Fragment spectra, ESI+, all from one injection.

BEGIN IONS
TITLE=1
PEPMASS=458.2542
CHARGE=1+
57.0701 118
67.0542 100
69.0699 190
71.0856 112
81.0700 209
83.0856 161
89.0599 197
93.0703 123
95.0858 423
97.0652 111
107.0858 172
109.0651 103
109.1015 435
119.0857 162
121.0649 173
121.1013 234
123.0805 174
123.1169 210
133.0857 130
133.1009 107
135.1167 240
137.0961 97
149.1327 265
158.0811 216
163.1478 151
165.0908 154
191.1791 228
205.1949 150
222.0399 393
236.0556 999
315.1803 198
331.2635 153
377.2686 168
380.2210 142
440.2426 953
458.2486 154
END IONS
Composition C26H36NO6+; not identified further. Estimated probability 0.99. Retention time: 10.1 min.
Peak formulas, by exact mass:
  57.0701 C4H9+
  67.0542 C5H7+
  69.0699 C5H9+
  71.0856 C5H11+
  81.0700 C6H9+
  83.0856 C6H11+
  93.0703 C7H9+
  95.0858 C7H11+
  97.0652 C6H9O+
  107.0858 C8H11+
  109.0651 C7H9O+
  109.1015 C8H13+
  119.0857 C9H11+
  121.0649 C8H9O+
  121.1013 C9H13+
  123.1169 C9H15+
  133.1009 C10H13+
  135.1167 C10H15+
  137.0961 C9H13O+
  149.1327 C11H17+
  158.0811 C7H12NO3+
  163.1478 C12H19+
  165.0908 C10H13O2+
  191.1791 C14H23+
  205.1949 C15H25+
  222.0399 C10H8NO5+
  236.0556 C11H10NO5+
  315.1803 C16H27O6+
  380.2210 C24H30NO3+ loss of C2H6O3
  440.2426 C26H34NO5+ loss of H2O

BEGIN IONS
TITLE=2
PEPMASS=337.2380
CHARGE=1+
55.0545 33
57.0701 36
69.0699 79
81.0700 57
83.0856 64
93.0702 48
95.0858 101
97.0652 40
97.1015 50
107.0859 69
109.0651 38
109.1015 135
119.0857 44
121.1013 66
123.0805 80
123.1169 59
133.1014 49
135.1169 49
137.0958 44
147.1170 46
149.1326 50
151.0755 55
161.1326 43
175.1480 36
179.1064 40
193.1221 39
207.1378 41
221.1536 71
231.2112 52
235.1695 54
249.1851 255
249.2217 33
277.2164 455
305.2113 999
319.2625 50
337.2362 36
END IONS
Composition C20H33O4+; not identified further. Estimated probability 1.00. Retention time: 10.1 min.
Peak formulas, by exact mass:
  69.0699 C5H9+
  81.0700 C6H9+
  83.0856 C6H11+
  93.0702 C7H9+
  95.0858 C7H11+
  97.0652 C6H9O+
  97.1015 C7H13+
  107.0859 C8H11+
  109.1015 C8H13+
  119.0857 C9H11+
  121.1013 C9H13+
  123.1169 C9H15+
  133.1014 C10H13+
  135.1169 C10H15+
  137.0958 C9H13O+
  147.1170 C11H15+
  149.1326 C11H17+
  151.0755 C9H11O2+
  161.1326 C12H17+
  207.1378 C13H19O2+
  221.1536 C14H21O2+
  231.2112 C17H27+
  235.1695 C15H23O2+
  249.1851 C16H25O2+ loss of C4H8O2
  277.2164 C18H29O2+ loss of C2H4O2
  305.2113 C19H29O3+ loss of CH4O
  337.2362 precursor

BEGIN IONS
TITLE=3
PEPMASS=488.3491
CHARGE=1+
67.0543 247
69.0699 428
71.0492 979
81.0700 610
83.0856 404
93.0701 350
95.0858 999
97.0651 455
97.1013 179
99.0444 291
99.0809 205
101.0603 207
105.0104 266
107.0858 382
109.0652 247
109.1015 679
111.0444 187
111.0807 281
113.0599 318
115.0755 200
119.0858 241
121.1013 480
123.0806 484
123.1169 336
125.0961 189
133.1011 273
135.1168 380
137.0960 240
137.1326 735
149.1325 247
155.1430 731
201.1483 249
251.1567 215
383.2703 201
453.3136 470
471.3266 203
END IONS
C28H46N3O4+ fits the precursor and fragments; [M+H]+ of C28H45N3O4. Structure not assigned. Retention time: 10.2 min.
Peak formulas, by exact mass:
  67.0543 C5H7+
  69.0699 C5H9+
  71.0492 C4H7O+
  81.0700 C6H9+
  83.0856 C6H11+
  93.0701 C7H9+
  95.0858 C7H11+
  97.0651 C6H9O+
  97.1013 C7H13+
  99.0444 C5H7O2+
  99.0809 C6H11O+
  101.0603 C5H9O2+
  107.0858 C8H11+
  109.0652 C7H9O+
  109.1015 C8H13+
  111.0444 C6H7O2+
  111.0807 C7H11O+
  113.0599 C6H9O2+
  115.0755 C6H11O2+
  119.0858 C9H11+
  121.1013 C9H13+
  123.1169 C9H15+
  125.0961 C8H13O+
  133.1011 C10H13+
  135.1168 C10H15+
  137.0960 C9H13O+
  137.1326 C10H17+
  149.1325 C11H17+
  155.1430 C10H19O+
  201.1483 C11H21O3+
  383.2703 C24H35N2O2+
  453.3136 C28H41N2O3+ loss of H2O + NH3

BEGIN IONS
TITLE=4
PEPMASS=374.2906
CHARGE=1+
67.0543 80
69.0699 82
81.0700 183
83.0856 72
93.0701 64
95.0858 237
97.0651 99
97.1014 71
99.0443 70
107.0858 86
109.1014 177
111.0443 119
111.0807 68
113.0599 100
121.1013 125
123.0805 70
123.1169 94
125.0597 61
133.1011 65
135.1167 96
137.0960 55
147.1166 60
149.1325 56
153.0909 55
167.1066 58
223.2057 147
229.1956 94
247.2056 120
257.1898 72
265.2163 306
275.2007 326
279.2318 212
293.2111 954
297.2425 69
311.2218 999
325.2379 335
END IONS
Composition C20H40NO5+; not identified further. Estimated probability 1.00. Retention time: 10.2 min.
Peak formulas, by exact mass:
  67.0543 C5H7+
  69.0699 C5H9+
  81.0700 C6H9+
  83.0856 C6H11+
  93.0701 C7H9+
  95.0858 C7H11+
  97.0651 C6H9O+
  97.1014 C7H13+
  99.0443 C5H7O2+
  107.0858 C8H11+
  109.1014 C8H13+
  111.0443 C6H7O2+
  111.0807 C7H11O+
  113.0599 C6H9O2+
  121.1013 C9H13+
  123.1169 C9H15+
  125.0597 C7H9O2+
  133.1011 C10H13+
  135.1167 C10H15+
  137.0960 C9H13O+
  147.1166 C11H15+
  149.1325 C11H17+
  153.0909 C9H13O2+
  167.1066 C10H15O2+
  223.2057 C15H27O+
  229.1956 C17H25+
  247.2056 C17H27O+
  257.1898 C18H25O+
  265.2163 C17H29O2+
  275.2007 C18H27O2+ loss of C2H13NO3
  279.2318 C18H31O2+ loss of C2H9NO3
  293.2111 C18H29O3+ loss of C2H11NO2
  297.2425 C18H33O3+ loss of C2H7NO2
  311.2218 C18H31O4+ loss of C2H9NO
  325.2379 C19H33O4+ loss of CH7NO

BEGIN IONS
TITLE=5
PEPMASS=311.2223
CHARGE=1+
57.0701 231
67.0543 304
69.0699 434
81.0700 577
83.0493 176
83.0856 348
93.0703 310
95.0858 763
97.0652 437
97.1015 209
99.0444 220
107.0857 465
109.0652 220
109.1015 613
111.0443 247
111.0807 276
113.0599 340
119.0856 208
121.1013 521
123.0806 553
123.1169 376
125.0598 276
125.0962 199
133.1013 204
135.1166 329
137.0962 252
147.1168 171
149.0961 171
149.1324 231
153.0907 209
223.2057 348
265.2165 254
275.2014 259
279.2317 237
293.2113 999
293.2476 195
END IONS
Composition C18H31O4+; not identified further. Estimated probability 1.00. Co-elutes with scan 4, which gives this ion as a fragment: possibly formed in the source. Retention time: 10.2 min.
Peak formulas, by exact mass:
  57.0701 C4H9+
  67.0543 C5H7+
  69.0699 C5H9+
  81.0700 C6H9+
  83.0493 C5H7O+
  83.0856 C6H11+
  93.0703 C7H9+
  95.0858 C7H11+
  97.0652 C6H9O+
  97.1015 C7H13+
  99.0444 C5H7O2+
  107.0857 C8H11+
  109.0652 C7H9O+
  109.1015 C8H13+
  111.0443 C6H7O2+
  111.0807 C7H11O+
  113.0599 C6H9O2+
  119.0856 C9H11+
  121.1013 C9H13+
  123.1169 C9H15+
  125.0598 C7H9O2+
  125.0962 C8H13O+
  133.1013 C10H13+
  135.1166 C10H15+
  137.0962 C9H13O+
  147.1168 C11H15+
  149.0961 C10H13O+
  149.1324 C11H17+
  153.0907 C9H13O2+
  223.2057 C15H27O+ loss of C3H4O3
  265.2165 C17H29O2+ loss of CH2O2
  275.2014 C18H27O2+ loss of 2 H2O
  293.2113 C18H29O3+ loss of H2O

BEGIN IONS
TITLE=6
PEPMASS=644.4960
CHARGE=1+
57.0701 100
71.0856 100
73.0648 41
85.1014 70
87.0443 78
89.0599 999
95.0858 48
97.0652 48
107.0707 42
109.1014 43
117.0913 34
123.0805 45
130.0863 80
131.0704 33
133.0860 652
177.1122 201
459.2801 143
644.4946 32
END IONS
Composition C32H70NO11+; not identified further. Likely class: Organooxygen compounds. Estimated probability 0.96. Retention time: 10.2 min.
Peak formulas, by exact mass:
  57.0701 C4H9+
  71.0856 C5H11+
  73.0648 C4H9O+
  85.1014 C6H13+
  87.0443 C4H7O2+
  89.0599 C4H9O2+
  95.0858 C7H11+
  97.0652 C6H9O+
  107.0707 C4H11O3+
  109.1014 C8H13+
  133.0860 C6H13O3+
  177.1122 C8H17O4+
  459.2801 C20H43O11+
  644.4946 precursor

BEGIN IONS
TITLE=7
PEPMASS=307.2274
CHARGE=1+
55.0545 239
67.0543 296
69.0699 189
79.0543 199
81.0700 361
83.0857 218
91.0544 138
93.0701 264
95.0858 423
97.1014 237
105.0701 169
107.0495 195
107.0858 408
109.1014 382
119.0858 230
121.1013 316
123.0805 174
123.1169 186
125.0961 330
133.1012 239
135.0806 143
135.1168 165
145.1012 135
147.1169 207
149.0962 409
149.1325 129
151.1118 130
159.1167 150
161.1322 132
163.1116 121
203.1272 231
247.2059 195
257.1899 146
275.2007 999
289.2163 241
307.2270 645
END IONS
Composition C19H31O3+; not identified further. Estimated probability 1.00. Retention time: 10.2 min.
Peak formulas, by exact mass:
  55.0545 C4H7+
  67.0543 C5H7+
  69.0699 C5H9+
  79.0543 C6H7+
  81.0700 C6H9+
  83.0857 C6H11+
  91.0544 C7H7+
  93.0701 C7H9+
  95.0858 C7H11+
  97.1014 C7H13+
  105.0701 C8H9+
  107.0495 C7H7O+
  107.0858 C8H11+
  109.1014 C8H13+
  119.0858 C9H11+
  121.1013 C9H13+
  123.1169 C9H15+
  125.0961 C8H13O+
  133.1012 C10H13+
  135.0806 C9H11O+
  135.1168 C10H15+
  145.1012 C11H13+
  147.1169 C11H15+
  149.0962 C10H13O+
  149.1325 C11H17+
  151.1118 C10H15O+
  159.1167 C12H15+
  161.1322 C12H17+
  163.1116 C11H15O+
  247.2059 C17H27O+ loss of C2H4O2
  257.1899 C18H25O+ loss of CH6O2
  275.2007 C18H27O2+ loss of CH4O
  289.2163 C19H29O2+ loss of H2O
  307.2270 precursor

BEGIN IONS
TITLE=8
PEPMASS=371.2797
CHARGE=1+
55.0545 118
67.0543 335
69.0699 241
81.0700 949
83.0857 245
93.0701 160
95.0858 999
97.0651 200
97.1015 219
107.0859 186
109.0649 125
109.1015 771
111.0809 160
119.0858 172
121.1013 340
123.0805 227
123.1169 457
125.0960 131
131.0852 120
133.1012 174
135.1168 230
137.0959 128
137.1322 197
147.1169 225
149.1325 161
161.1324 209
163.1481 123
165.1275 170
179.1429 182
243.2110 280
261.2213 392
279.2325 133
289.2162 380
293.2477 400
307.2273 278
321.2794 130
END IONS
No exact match. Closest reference: MG 18:3 ([M+H]+ 353.2686), shifted by +18.0106 (+H2O). That gives C21H39O5+. Treat the relationship as a lead only. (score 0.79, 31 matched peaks). Retention time: 10.2 min.
Peak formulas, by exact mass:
  55.0545 C4H7+
  67.0543 C5H7+
  69.0699 C5H9+
  81.0700 C6H9+
  83.0857 C6H11+
  93.0701 C7H9+
  95.0858 C7H11+
  97.0651 C6H9O+
  97.1015 C7H13+
  107.0859 C8H11+
  109.0649 C7H9O+
  109.1015 C8H13+
  111.0809 C7H11O+
  119.0858 C9H11+
  121.1013 C9H13+
  123.1169 C9H15+
  125.0960 C8H13O+
  131.0852 C10H11+
  133.1012 C10H13+
  135.1168 C10H15+
  137.0959 C9H13O+
  137.1322 C10H17+
  147.1169 C11H15+
  149.1325 C11H17+
  161.1324 C12H17+
  163.1481 C12H19+
  165.1275 C11H17O+
  179.1429 C12H19O+
  243.2110 C18H27+
  261.2213 C18H29O+
  279.2325 C18H31O2+ loss of C3H8O3

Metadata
Listed for the study as a whole: environmental samples, Synechococcus
Instrument: Q Exactive
This injection: material: marine DOM extract with 5 ug/mL algae extract added; method: positive mode, Q Exactive, MS2 DDA
Data set: DOM LCMS Interlab Ring Trial - Lab 2
